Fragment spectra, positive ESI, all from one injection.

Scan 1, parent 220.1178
strong (>30%): 90.0551 [C3H8NO2+] 98.0236 [C4H4NO2+] 124.0751 [C7H10NO+ (C2H8O4 lost)] 142.0871
medium (5-30%): 67.0543 [C5H7+] 70.0290 [C3H4NO+] 85.0654 [C5H9O+] 95.0497 [C6H7O+] 96.0791 103.0386 [C4H7O3+] 113.0606 130.0846 132.0418 134.9965 137.0258 144.0660 [C6H10NO3+ (C3H8O2 lost)] 184.0976 202.1083
Result: [M+H]+ of C9H17NO5: pantothenic acid, CC(C)(CO)C(O)C(=O)NCCC(=O)O. Likely class: Organooxygen compounds. Estimated probability 0.93. Retention 0.6 min.
Ranked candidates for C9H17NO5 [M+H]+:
- 93% pantothenic acid, CC(C)(CO)C(O)C(=O)NCCC(=O)O
- 7% none of these

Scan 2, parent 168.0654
strong (>30%): 136.0385 [C7H6NO2+ (CH4O lost)] 154.0493 [C7H8NO3+ (CH2 lost)]
medium (5-30%): 80.0497 [C5H6N+ (C3H4O3 lost)] 92.0496 [C6H6N+ (C2H4O3 lost)] 95.0126 [C5H3O2+ (C3H7NO lost)] 108.0444 [C6H6NO+ (C2H4O2 lost)] 123.0426 155.0526
weak (<5%): 135.0347 137.0460 149.0452 153.0398
Result: Likely formula C8H9NO3 ([M+H]+, ion C8H10NO3+). Likely class: Pyridines and derivatives. Estimated probability 0.99. Retention 0.4 min.

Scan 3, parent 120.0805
strong (>30%): 91.0538 [C7H7+ (CH3N lost)] 95.0489 103.0539 [C8H7+ (NH3 lost)] 105.0445
medium (5-30%): 77.0386 [C6H5+ (C2H5N lost)] 102.0457 104.0572 106.0450 118.0639 120.0793 [precursor]
weak (<5%): 65.0390 78.0454 92.0579 93.0680 96.0521
Result: The ion is C8H10N+. Estimated probability 1.00. Retention 0.5 min.

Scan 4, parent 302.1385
strong (>30%): 210.0913 [C14H12NO+ (C3H8O3 lost)] 302.1378 [precursor]
medium (5-30%): 156.0809 [C11H10N+] 168.0809 [C12H10N+] 170.0593 [C11H8NO+] 170.0960 [C12H12N+] 172.0757 [C11H10NO+] 181.0882 [C13H11N+•] 182.0949 184.1120 [C13H14N+] 195.1057 196.0754 [C13H10NO+] 200.0703 [C12H10NO2+] 211.0945 226.1228 [C15H16NO+ (C2H4O3 lost)] 238.1203 [C13H18O4+•] 266.1180 [C17H16NO2+ (2 H2O lost)] 284.1279 [C17H18NO3+ (H2O lost)]
Result: Likely formula C17H19NO4 ([M+H]+, ion C17H20NO4+). Estimated probability 0.97. Retention 0.5 min.

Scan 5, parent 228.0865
strong (>30%): 138.0547 [C7H8NO2+ (C3H6O3 lost)] 142.0860 [C7H12NO2+ (C3H2O3 lost)] 154.0496 [C7H8NO3+ (C3H6O2 lost)]
medium (5-30%): 70.0657 [C4H8N+] 80.0498 [C5H6N+] 96.0801 [C6H10N+] 110.0594 [C6H8NO+] 114.0550 [C5H8NO2+] 126.0545 [C6H8NO2+] 136.0750 [C8H10NO+ (C2H4O4 lost)] 138.0920 [C8H12NO+ (C2H2O4 lost)] 143.0890 164.0700 [C9H10NO2+ (CH2O2 + H2O lost)] 167.0696 [C9H11O3+ (CH3NO2 lost)] 180.0655 [C9H10NO3+ (CH4O2 lost)] 210.0751 [C10H12NO4+ (H2O lost)]
weak (<5%): 155.0513 192.0675
Result: Likely formula C10H13NO5 ([M+H]+, ion C10H14NO5+). Estimated probability 0.94. Retention 0.4 min.

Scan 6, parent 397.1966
strong (>30%): 218.0811 [C12H12NO3+] 260.1277 [C15H18NO3+] 272.1278 [C16H18NO3+] 289.1547 [C16H21N2O3+] 290.1390 [C16H20NO4+] 361.1762 [C19H25N2O5+ (2 H2O lost)]
medium (5-30%): 149.0595 [C9H9O2+] 177.0540 [C10H9O3+] 220.0959 [C12H14NO3+] 230.0813 245.0783 261.1306 271.1433 [C16H19N2O2+] 273.0767 307.1647 [C16H23N2O4+ (C3H6O3 lost)] 326.1383 [C19H20NO4+ (H9NO3 lost)] 344.1469 362.1650
Result: Tentative composition C19H29N2O7+. Estimated probability 0.69. Retention 0.6 min.

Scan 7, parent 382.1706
strong (>30%): 184.0967 [C9H14NO3+] 202.1076 [C9H16NO4+] 220.1180 [C9H18NO5+]
medium (5-30%): 109.0278 [C6H5O2+] 116.0332 [C4H6NO3+] 120.0794 124.0771 127.0386 [C6H7O3+] 142.0858 [C7H12NO2+] 145.0500 [C6H9O4+] 160.0977 186.0774 199.0592 [C9H11O5+] 203.1108 216.0873 [C9H14NO5+] 217.0705 [C9H13O6+] 234.0966 [C9H16NO6+] 328.1380 [C15H22NO7+ (3 H2O lost)]
Result: Likely formula C15H27NO10 ([M+H]+, ion C15H28NO10+). Estimated probability 0.96. Retention 0.6 min.

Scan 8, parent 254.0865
strong (>30%): 159.0293 [C6H7O5+ (C2H9NO3 lost)] 219.0491 [C8H11O7+ (H2O + NH3 lost)]
medium (5-30%): 75.0433 [C3H7O2+] 98.9744 103.0384 [C4H7O3+] 131.0336 [C5H7O4+] 146.9962 160.0327 165.0143 187.0232 [C7H7O6+ (CH9NO2 lost)] 234.0775
weak (<5%): 87.0443 120.0823 206.1138 220.0537
Result: Likely formula C8H12O8 ([M+NH4]+, ion C8H16NO8+). Estimated probability 0.97. Retention 0.6 min.
Ranked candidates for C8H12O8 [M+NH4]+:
- 13% COC(=O)C(O)C(O)(C(=O)OC)C(=O)OC (in silico)
- 9% COC(=O)C(O)C(O)(CC(=O)O)C(=O)OC
- 78% none of these

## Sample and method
Source given for the study: food metagenome
Instrument: maXis
Method: dilution 1x
Extract: ethanol
Study: GFOP - Food - Plate16 fruit/veg
